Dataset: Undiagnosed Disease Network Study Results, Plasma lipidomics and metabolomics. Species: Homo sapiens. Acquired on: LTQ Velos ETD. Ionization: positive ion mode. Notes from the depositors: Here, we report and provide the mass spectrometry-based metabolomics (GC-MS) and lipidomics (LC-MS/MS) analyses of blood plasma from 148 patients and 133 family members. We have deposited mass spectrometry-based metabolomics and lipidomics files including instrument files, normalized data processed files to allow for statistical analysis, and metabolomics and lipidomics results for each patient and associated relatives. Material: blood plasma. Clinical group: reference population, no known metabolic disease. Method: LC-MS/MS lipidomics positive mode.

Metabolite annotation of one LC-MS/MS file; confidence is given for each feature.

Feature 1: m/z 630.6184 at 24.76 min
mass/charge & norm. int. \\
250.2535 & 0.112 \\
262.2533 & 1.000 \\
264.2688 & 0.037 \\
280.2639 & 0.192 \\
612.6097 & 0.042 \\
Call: Ion formula C42H80NO2+; adduct and structure open. Likely class: Fatty Acyls.
Fragment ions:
- 250.2535: C17H32N+
- 262.2533: C18H32N+
- 280.2639: C18H34NO+
- 612.6097: C42H78NO+ (H2O lost)

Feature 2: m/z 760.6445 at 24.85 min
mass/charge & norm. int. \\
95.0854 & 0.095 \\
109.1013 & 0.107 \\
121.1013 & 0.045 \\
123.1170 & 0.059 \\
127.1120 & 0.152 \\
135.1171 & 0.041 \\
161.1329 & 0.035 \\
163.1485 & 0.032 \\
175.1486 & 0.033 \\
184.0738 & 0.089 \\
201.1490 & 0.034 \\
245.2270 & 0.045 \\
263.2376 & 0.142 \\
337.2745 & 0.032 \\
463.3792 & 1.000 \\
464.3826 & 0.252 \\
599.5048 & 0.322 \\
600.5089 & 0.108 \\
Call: Level 3: TG 44:4 | C47H82O6 | [M+NH4]+. Sum composition; the individual chains are not resolved.
Fragment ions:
- 95.0854: C7H11+
- 109.1013: C8H13+
- 121.1013: C9H13+
- 123.1170: C9H15+
- 127.1120: C8H15O+
- 135.1171: C10H15+
- 245.2270: C18H29+
- 263.2376: C18H31O+
- 463.3792: C29H51O4+
- 599.5048: C39H67O4+

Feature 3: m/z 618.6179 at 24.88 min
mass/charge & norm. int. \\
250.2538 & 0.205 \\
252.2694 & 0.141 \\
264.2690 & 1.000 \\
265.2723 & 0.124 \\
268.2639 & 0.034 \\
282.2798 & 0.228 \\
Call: Ion formula C41H80NO2+; adduct and structure open. Likely class: Sphingolipids.
Fragment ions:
- 250.2538: C17H32N+
- 252.2694: C17H34N+
- 264.2690: C18H34N+
- 282.2798: C18H36NO+

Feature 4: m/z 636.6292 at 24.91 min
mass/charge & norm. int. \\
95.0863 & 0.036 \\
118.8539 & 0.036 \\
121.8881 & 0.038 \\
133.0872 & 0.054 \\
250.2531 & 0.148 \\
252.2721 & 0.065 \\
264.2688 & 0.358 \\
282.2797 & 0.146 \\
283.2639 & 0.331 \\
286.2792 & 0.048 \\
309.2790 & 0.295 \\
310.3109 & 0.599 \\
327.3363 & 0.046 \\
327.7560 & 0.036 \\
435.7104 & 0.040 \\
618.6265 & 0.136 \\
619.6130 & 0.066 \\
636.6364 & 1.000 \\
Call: [M+H]+ of Cer 41:1;O2, C41H81NO3 (rule-based lipid annotation).
Fragment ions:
- 95.0863: C7H11+
- 250.2531: C17H32N+
- 264.2688: C18H34N+
- 282.2797: C18H36NO+
- 283.2639: C18H35O2+
- 309.2790: C20H37O2+
- 310.3109: C20H40NO+
- 636.6364: C41H82NO3+ precursor

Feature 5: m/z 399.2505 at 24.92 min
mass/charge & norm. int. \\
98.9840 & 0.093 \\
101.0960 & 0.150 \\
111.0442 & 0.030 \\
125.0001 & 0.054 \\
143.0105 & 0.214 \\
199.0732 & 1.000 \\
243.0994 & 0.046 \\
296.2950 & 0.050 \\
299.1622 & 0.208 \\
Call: [M+H]+ of C18H39O7P. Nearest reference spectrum Tri(butoxyethyl)phosphate, O(CCCC)CCOP(=O)(OCCOCCCC)OCCOCCCC; the fit is partial, so an isomer is as likely. Class: Organic phosphoric acids and derivatives.
Fragment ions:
- 98.9840: H4O4P+
- 101.0960: C6H13O+
- 125.0001: C2H6O4P+
- 143.0105: C2H8O5P+
- 199.0732: C6H16O5P+
- 243.0994: C8H20O6P+
- 299.1622: C12H28O6P+

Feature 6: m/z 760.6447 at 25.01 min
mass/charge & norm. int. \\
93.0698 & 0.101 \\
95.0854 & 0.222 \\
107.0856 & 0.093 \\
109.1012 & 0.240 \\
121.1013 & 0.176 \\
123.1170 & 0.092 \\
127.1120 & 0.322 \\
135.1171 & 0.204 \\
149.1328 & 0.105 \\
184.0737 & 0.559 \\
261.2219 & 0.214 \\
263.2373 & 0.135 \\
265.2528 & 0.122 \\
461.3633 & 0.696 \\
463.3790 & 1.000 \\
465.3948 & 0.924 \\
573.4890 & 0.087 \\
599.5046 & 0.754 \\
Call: [M+NH4]+ of TG 44:4, C47H82O6 (rule-based lipid annotation).
Fragment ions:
- 93.0698: C7H9+
- 95.0854: C7H11+
- 107.0856: C8H11+
- 109.1012: C8H13+
- 121.1013: C9H13+
- 123.1170: C9H15+
- 127.1120: C8H15O+
- 135.1171: C10H15+
- 149.1328: C11H17+
- 261.2219: C18H29O+
- 263.2373: C18H31O+
- 265.2528: C18H33O+
- 461.3633: C29H49O4+
- 463.3790: C29H51O4+
- 465.3948: C29H53O4+
- 573.4890: C37H65O4+
- 599.5046: C39H67O4+

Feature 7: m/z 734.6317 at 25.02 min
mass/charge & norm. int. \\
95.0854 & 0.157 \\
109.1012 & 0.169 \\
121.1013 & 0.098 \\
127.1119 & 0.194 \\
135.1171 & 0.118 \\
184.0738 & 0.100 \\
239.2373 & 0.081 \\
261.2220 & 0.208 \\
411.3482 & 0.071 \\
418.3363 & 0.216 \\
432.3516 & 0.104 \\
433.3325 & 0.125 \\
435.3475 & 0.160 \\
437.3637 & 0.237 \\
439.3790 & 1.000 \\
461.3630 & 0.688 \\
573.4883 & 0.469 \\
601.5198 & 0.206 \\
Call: Level 3: TG 42:3 | C45H80O6 | [M+NH4]+.
Fragment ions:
- 95.0854: C7H11+
- 109.1012: C8H13+
- 121.1013: C9H13+
- 127.1119: C8H15O+
- 135.1171: C10H15+
- 239.2373: C16H31O+
- 261.2220: C18H29O+
- 411.3482: C25H47O4+
- 433.3325: C27H45O4+
- 435.3475: C27H47O4+
- 437.3637: C27H49O4+
- 439.3790: C27H51O4+
- 461.3630: C29H49O4+
- 573.4883: C37H65O4+
- 601.5198: C39H69O4+

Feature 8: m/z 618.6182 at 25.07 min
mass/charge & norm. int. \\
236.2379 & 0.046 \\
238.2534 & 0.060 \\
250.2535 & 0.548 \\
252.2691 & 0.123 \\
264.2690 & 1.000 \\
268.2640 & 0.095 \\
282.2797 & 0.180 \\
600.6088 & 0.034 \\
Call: Fragments are those of a ceramide. Mass fits Cer 41:1;O2, C41H81NO3, as [M+H-H2O]+.
Fragment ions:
- 236.2379: C16H30N+
- 238.2534: C16H32N+
- 250.2535: C17H32N+
- 252.2691: C17H34N+
- 264.2690: C18H34N+
- 268.2640: C17H34NO+
- 282.2797: C18H36NO+

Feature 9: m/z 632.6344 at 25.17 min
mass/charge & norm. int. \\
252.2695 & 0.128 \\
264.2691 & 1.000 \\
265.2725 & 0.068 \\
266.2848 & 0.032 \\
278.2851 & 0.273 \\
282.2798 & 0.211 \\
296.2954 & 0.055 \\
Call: Lipid: Cer 18:1;O2/24:0 (C42H83NO3, [M+H-H2O]+). Double-bond positions are not determined.
Fragment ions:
- 252.2695: C17H34N+
- 264.2691: C18H34N+
- 278.2851: C19H36N+
- 282.2798: C18H36NO+
- 296.2954: C19H38NO+

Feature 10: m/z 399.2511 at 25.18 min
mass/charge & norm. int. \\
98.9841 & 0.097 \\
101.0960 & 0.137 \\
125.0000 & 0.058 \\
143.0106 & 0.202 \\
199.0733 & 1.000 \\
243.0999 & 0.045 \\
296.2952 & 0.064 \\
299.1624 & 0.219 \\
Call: C18H39O7P, [M+H]+: Tri(butoxyethyl)phosphate or an isomer (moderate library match). CCCCOCCOP(=O)(OCCOCCCC)OCCOCCCC. Class: Organic phosphoric acids and derivatives.
Fragment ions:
- 98.9841: H4O4P+
- 101.0960: C6H13O+
- 125.0000: C2H6O4P+
- 143.0106: C2H8O5P+
- 199.0733: C6H16O5P+
- 243.0999: C8H20O6P+
- 299.1624: C12H28O6P+

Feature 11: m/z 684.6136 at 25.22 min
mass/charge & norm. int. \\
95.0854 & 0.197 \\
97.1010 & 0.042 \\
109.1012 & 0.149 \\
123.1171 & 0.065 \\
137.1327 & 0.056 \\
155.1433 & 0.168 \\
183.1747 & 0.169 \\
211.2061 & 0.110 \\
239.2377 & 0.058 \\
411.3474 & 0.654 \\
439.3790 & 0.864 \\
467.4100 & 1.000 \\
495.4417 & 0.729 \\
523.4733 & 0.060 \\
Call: triacylglycerol; TG 38:0; C41H78O6; [M+NH4]+. Only the total of carbons and double bonds is known.
Fragment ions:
- 95.0854: C7H11+
- 97.1010: C7H13+
- 109.1012: C8H13+
- 123.1171: C9H15+
- 137.1327: C10H17+
- 155.1433: C10H19O+
- 183.1747: C12H23O+
- 211.2061: C14H27O+
- 239.2377: C16H31O+
- 411.3474: C25H47O4+
- 439.3790: C27H51O4+
- 467.4100: C29H55O4+
- 495.4417: C31H59O4+
- 523.4733: C33H63O4+

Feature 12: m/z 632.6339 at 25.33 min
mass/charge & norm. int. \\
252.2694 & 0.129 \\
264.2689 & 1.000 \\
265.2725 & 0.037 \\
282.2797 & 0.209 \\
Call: [M+H-H2O]+ of Cer 18:1;O2/24:0, C42H83NO3 (rule-based lipid annotation). Double-bond positions are not determined.
Fragment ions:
- 252.2694: C17H34N+
- 264.2689: C18H34N+
- 282.2797: C18H36NO+

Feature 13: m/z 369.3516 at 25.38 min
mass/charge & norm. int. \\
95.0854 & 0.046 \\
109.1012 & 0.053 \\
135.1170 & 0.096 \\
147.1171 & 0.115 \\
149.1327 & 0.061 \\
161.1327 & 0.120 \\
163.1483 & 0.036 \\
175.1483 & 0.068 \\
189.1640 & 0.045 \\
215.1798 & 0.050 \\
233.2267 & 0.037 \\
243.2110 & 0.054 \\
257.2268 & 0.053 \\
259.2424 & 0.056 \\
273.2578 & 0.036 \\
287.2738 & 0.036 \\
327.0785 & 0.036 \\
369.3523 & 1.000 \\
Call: Ion formula C27H45+; adduct and structure open. Likely class: Steroids and steroid derivatives.
Fragment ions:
- 95.0854: C7H11+
- 109.1012: C8H13+
- 135.1170: C10H15+
- 147.1171: C11H15+
- 149.1327: C11H17+
- 161.1327: C12H17+
- 163.1483: C12H19+
- 175.1483: C13H19+
- 189.1640: C14H21+
- 215.1798: C16H23+
- 233.2267: C17H29+
- 243.2110: C18H27+
- 257.2268: C19H29+
- 259.2424: C19H31+
- 273.2578: C20H33+ (C7H12 lost)
- 287.2738: C21H35+ (C6H10 lost)
- 369.3523: C27H45+ precursor

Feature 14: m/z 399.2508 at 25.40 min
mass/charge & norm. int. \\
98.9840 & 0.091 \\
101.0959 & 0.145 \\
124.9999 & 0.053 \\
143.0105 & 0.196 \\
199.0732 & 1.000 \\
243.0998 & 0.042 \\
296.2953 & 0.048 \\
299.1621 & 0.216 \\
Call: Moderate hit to Tri(butoxyethyl)phosphate, CCCCOCCOP(=O)(OCCOCCCC)OCCOCCCC; C18H39O7P as [M+H]+. The formula is firmer than the structure. Belongs to Organic phosphoric acids and derivatives.
Fragment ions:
- 98.9840: H4O4P+
- 101.0959: C6H13O+
- 124.9999: C2H6O4P+
- 143.0105: C2H8O5P+
- 199.0732: C6H16O5P+
- 243.0998: C8H20O6P+
- 299.1621: C12H28O6P+

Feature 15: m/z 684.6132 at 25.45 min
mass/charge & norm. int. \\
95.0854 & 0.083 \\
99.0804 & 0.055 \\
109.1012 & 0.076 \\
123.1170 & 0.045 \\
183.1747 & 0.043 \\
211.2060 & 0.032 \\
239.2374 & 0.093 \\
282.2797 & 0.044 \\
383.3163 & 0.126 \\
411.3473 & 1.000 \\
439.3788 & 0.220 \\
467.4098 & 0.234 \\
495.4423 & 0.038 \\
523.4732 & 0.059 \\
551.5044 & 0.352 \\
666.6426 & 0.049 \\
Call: [M+NH4]+ of TG 38:0, C41H78O6 (rule-based lipid annotation).
Fragment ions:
- 95.0854: C7H11+
- 99.0804: C6H11O+
- 109.1012: C8H13+
- 123.1170: C9H15+
- 183.1747: C12H23O+
- 239.2374: C16H31O+
- 282.2797: C18H36NO+
- 383.3163: C23H43O4+
- 411.3473: C25H47O4+
- 439.3788: C27H51O4+
- 467.4098: C29H55O4+
- 523.4732: C33H63O4+
- 551.5044: C35H67O4+

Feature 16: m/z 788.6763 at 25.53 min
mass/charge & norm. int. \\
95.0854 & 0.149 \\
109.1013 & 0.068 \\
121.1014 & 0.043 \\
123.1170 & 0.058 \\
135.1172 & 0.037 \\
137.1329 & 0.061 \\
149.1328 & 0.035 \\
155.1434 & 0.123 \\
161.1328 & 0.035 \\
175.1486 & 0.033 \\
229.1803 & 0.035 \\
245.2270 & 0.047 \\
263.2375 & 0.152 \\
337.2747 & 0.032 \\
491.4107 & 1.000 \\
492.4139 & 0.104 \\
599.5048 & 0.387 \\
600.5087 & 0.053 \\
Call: triacylglycerol; TG 46:4; C49H86O6; [M+NH4]+. Sum composition; the individual chains are not resolved.
Fragment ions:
- 95.0854: C7H11+
- 109.1013: C8H13+
- 121.1014: C9H13+
- 123.1170: C9H15+
- 137.1329: C10H17+
- 155.1434: C10H19O+
- 245.2270: C18H29+
- 263.2375: C18H31O+
- 491.4107: C31H55O4+
- 599.5048: C39H67O4+

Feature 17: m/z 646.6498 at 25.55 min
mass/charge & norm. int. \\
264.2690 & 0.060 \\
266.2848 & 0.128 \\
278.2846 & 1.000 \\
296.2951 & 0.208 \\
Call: Ion formula C43H84NO2+; adduct and structure open. Likely class: Sphingolipids.
Fragment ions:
- 264.2690: C18H34N+
- 266.2848: C18H36N+
- 278.2846: C19H36N+
- 296.2951: C19H38NO+

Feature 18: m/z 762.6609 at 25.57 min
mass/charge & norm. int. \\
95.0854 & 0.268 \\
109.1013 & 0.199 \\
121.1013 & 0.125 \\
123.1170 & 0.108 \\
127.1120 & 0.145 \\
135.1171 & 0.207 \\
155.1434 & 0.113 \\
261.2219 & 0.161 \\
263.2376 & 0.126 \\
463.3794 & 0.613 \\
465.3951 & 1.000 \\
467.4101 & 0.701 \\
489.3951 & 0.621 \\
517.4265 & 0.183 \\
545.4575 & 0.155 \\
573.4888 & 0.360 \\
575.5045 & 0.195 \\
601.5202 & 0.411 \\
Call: Lipid: TG 44:3 (C47H84O6, [M+NH4]+).
Fragment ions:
- 95.0854: C7H11+
- 109.1013: C8H13+
- 121.1013: C9H13+
- 123.1170: C9H15+
- 127.1120: C8H15O+
- 135.1171: C10H15+
- 155.1434: C10H19O+
- 261.2219: C18H29O+
- 263.2376: C18H31O+
- 463.3794: C29H51O4+
- 465.3951: C29H53O4+
- 467.4101: C29H55O4+
- 489.3951: C31H53O4+
- 517.4265: C33H57O4+
- 545.4575: C35H61O4+
- 573.4888: C37H65O4+
- 575.5045: C37H67O4+
- 601.5202: C39H69O4+

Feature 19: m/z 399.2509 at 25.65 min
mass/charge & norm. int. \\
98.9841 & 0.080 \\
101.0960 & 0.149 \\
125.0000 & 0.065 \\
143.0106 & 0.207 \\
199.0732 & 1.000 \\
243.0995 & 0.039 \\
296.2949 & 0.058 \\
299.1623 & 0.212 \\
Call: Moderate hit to Tri(butoxyethyl)phosphate, CCCCOCCOP(=O)(OCCOCCCC)OCCOCCCC; C18H39O7P as [M+H]+. The formula is firmer than the structure. Compound class: Organic acids and derivatives / Organic phosphoric acids and derivatives.
Fragment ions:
- 98.9841: H4O4P+
- 101.0960: C6H13O+
- 125.0000: C2H6O4P+
- 143.0106: C2H8O5P+
- 199.0732: C6H16O5P+
- 243.0995: C8H20O6P+
- 299.1623: C12H28O6P+

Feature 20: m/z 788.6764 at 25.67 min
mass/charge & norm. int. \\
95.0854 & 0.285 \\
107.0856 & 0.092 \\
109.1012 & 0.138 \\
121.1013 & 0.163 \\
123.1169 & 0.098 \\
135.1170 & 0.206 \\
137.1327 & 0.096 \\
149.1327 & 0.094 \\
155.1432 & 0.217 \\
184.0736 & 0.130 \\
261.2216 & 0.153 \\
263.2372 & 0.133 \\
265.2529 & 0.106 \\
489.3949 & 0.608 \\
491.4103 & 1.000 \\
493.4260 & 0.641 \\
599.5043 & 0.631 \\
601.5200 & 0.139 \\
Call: Lipid: TG 46:4 (C49H86O6, [M+NH4]+).
Fragment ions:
- 95.0854: C7H11+
- 107.0856: C8H11+
- 109.1012: C8H13+
- 121.1013: C9H13+
- 123.1169: C9H15+
- 135.1170: C10H15+
- 137.1327: C10H17+
- 149.1327: C11H17+
- 155.1432: C10H19O+
- 261.2216: C18H29O+
- 263.2372: C18H31O+
- 265.2529: C18H33O+
- 489.3949: C31H53O4+
- 491.4103: C31H55O4+
- 493.4260: C31H57O4+
- 599.5043: C39H67O4+
- 601.5200: C39H69O4+

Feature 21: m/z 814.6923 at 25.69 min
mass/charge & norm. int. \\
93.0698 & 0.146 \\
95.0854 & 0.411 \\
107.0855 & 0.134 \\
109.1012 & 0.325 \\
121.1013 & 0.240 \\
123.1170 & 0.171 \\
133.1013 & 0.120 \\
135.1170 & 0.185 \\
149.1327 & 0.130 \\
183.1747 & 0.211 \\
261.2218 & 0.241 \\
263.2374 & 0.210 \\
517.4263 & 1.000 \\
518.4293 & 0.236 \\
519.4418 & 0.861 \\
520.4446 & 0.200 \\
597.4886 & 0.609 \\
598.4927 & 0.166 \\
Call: triacylglycerol; TG 48:5; C51H88O6; [M+NH4]+.
Fragment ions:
- 93.0698: C7H9+
- 95.0854: C7H11+
- 107.0855: C8H11+
- 109.1012: C8H13+
- 121.1013: C9H13+
- 123.1170: C9H15+
- 133.1013: C10H13+
- 135.1170: C10H15+
- 149.1327: C11H17+
- 183.1747: C12H23O+
- 261.2218: C18H29O+
- 263.2374: C18H31O+
- 517.4263: C33H57O4+
- 519.4418: C33H59O4+
- 597.4886: C39H65O4+

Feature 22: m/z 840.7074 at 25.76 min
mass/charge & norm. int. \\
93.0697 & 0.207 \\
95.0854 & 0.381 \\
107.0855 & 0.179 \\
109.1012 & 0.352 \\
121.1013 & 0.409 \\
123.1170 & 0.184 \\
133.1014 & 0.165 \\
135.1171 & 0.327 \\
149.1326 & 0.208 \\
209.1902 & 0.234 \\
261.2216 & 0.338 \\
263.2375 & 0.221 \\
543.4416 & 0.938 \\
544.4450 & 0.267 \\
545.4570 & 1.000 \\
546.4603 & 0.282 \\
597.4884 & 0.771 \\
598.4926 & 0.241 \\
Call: [M+NH4]+ of TG 50:6, C53H90O6 (rule-based lipid annotation). Only the total of carbons and double bonds is known.
Fragment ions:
- 93.0697: C7H9+
- 95.0854: C7H11+
- 107.0855: C8H11+
- 109.1012: C8H13+
- 121.1013: C9H13+
- 123.1170: C9H15+
- 133.1014: C10H13+
- 135.1171: C10H15+
- 149.1326: C11H17+
- 209.1902: C14H25O+
- 261.2216: C18H29O+
- 263.2375: C18H31O+
- 543.4416: C35H59O4+
- 545.4570: C35H61O4+
- 597.4884: C39H65O4+

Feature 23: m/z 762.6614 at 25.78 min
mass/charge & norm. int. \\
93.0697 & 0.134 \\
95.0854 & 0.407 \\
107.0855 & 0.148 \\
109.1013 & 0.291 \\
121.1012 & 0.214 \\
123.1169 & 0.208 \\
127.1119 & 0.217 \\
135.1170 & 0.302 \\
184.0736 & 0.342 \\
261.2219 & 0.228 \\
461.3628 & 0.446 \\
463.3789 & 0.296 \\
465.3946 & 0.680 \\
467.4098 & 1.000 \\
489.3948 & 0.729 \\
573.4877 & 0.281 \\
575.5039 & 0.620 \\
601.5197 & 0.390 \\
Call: Level 3: TG 44:3 | C47H84O6 | [M+NH4]+. Only the total of carbons and double bonds is known.
Fragment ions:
- 93.0697: C7H9+
- 95.0854: C7H11+
- 107.0855: C8H11+
- 109.1013: C8H13+
- 121.1012: C9H13+
- 123.1169: C9H15+
- 127.1119: C8H15O+
- 135.1170: C10H15+
- 261.2219: C18H29O+
- 461.3628: C29H49O4+
- 463.3789: C29H51O4+
- 465.3946: C29H53O4+
- 467.4098: C29H55O4+
- 489.3948: C31H53O4+
- 573.4877: C37H65O4+
- 575.5039: C37H67O4+
- 601.5197: C39H69O4+

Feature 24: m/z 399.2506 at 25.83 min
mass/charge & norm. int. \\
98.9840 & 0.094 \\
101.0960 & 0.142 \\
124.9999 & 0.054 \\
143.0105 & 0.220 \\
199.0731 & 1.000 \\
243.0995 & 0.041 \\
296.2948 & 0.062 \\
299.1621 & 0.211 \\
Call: Level 3: C18H39O7P | [M+H]+ | Tri(butoxyethyl)phosphate or isomer | CCCCOCCOP(=O)(OCCOCCCC)OCCOCCCC. (Organic phosphoric acids and derivatives).
Fragment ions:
- 98.9840: H4O4P+
- 101.0960: C6H13O+
- 124.9999: C2H6O4P+
- 143.0105: C2H8O5P+
- 199.0731: C6H16O5P+
- 243.0995: C8H20O6P+
- 299.1621: C12H28O6P+

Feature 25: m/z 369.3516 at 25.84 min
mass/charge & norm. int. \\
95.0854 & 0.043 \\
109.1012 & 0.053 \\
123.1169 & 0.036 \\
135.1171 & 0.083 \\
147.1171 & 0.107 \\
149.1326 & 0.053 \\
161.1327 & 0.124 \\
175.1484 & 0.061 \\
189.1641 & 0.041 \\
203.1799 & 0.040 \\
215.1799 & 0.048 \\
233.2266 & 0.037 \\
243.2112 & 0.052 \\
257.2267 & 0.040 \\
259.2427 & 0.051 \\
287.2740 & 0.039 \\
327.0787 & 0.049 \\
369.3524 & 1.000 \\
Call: Ion formula C27H45+; adduct and structure open. Likely class: Steroids and steroid derivatives.
Fragment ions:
- 95.0854: C7H11+
- 109.1012: C8H13+
- 123.1169: C9H15+
- 135.1171: C10H15+
- 147.1171: C11H15+
- 149.1326: C11H17+
- 161.1327: C12H17+
- 175.1484: C13H19+
- 189.1641: C14H21+
- 203.1799: C15H23+
- 215.1799: C16H23+
- 233.2266: C17H29+
- 243.2112: C18H27+
- 257.2267: C19H29+
- 259.2427: C19H31+
- 287.2740: C21H35+ (C6H10 lost)
- 369.3524: C27H45+ precursor

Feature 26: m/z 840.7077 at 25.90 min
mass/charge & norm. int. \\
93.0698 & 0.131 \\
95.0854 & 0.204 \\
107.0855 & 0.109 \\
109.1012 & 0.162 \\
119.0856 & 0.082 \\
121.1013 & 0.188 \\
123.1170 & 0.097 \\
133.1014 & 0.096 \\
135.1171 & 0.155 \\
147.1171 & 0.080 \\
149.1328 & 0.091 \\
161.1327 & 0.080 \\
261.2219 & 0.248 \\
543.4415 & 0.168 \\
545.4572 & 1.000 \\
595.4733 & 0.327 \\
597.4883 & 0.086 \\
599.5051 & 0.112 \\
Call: Level 3: TG 50:6 | C53H90O6 | [M+NH4]+.
Fragment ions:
- 93.0698: C7H9+
- 95.0854: C7H11+
- 107.0855: C8H11+
- 109.1012: C8H13+
- 119.0856: C9H11+
- 121.1013: C9H13+
- 123.1170: C9H15+
- 133.1014: C10H13+
- 135.1171: C10H15+
- 147.1171: C11H15+
- 149.1328: C11H17+
- 161.1327: C12H17+
- 261.2219: C18H29O+
- 543.4415: C35H59O4+
- 545.4572: C35H61O4+
- 595.4733: C39H63O4+
- 597.4883: C39H65O4+
- 599.5051: C39H67O4+

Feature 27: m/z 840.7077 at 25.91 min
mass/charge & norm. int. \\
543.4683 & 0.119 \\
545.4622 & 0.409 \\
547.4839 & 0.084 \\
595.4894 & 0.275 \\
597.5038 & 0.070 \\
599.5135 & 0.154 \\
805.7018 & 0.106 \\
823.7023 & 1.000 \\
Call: Ion formula C53H94NO6+; adduct and structure open. Likely class: Glycerolipids.
Fragment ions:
- 823.7023: C53H93NO5+•

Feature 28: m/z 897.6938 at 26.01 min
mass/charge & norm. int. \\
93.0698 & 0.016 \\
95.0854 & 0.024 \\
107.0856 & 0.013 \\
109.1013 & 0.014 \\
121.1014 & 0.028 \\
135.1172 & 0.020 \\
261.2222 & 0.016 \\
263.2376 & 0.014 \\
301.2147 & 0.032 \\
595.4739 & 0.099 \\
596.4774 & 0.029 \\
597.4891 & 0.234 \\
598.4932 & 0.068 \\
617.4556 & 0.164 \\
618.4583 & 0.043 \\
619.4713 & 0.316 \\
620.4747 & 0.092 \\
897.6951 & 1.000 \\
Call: Ion C57H94NaO6+, likely [M+Na]+ of C57H94O6; structure open. Likely class: Glycerolipids.
Fragment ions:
- 93.0698: C7H9+
- 95.0854: C7H11+
- 107.0856: C8H11+
- 109.1013: C8H13+
- 121.1014: C9H13+
- 135.1172: C10H15+
- 261.2222: C18H29O+
- 263.2376: C18H31O+
- 301.2147: C18H30NaO2+
- 595.4739: C39H63O4+
- 597.4891: C39H65O4+
- 897.6951: C57H94NaO6+ precursor

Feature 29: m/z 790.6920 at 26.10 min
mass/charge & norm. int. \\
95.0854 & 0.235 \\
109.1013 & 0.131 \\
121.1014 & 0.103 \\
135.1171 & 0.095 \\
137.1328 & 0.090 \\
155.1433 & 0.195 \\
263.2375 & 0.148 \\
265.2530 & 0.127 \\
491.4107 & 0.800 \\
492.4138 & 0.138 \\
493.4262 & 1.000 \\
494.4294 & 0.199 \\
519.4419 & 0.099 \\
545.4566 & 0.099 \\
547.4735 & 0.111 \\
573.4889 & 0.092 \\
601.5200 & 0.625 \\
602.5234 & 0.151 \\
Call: triacylglycerol; TG 46:3; C49H88O6; [M+NH4]+.
Fragment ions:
- 95.0854: C7H11+
- 109.1013: C8H13+
- 121.1014: C9H13+
- 135.1171: C10H15+
- 137.1328: C10H17+
- 155.1433: C10H19O+
- 263.2375: C18H31O+
- 265.2530: C18H33O+
- 491.4107: C31H55O4+
- 493.4262: C31H57O4+
- 519.4419: C33H59O4+
- 545.4566: C35H61O4+
- 547.4735: C35H63O4+
- 573.4889: C37H65O4+
- 601.5200: C39H69O4+
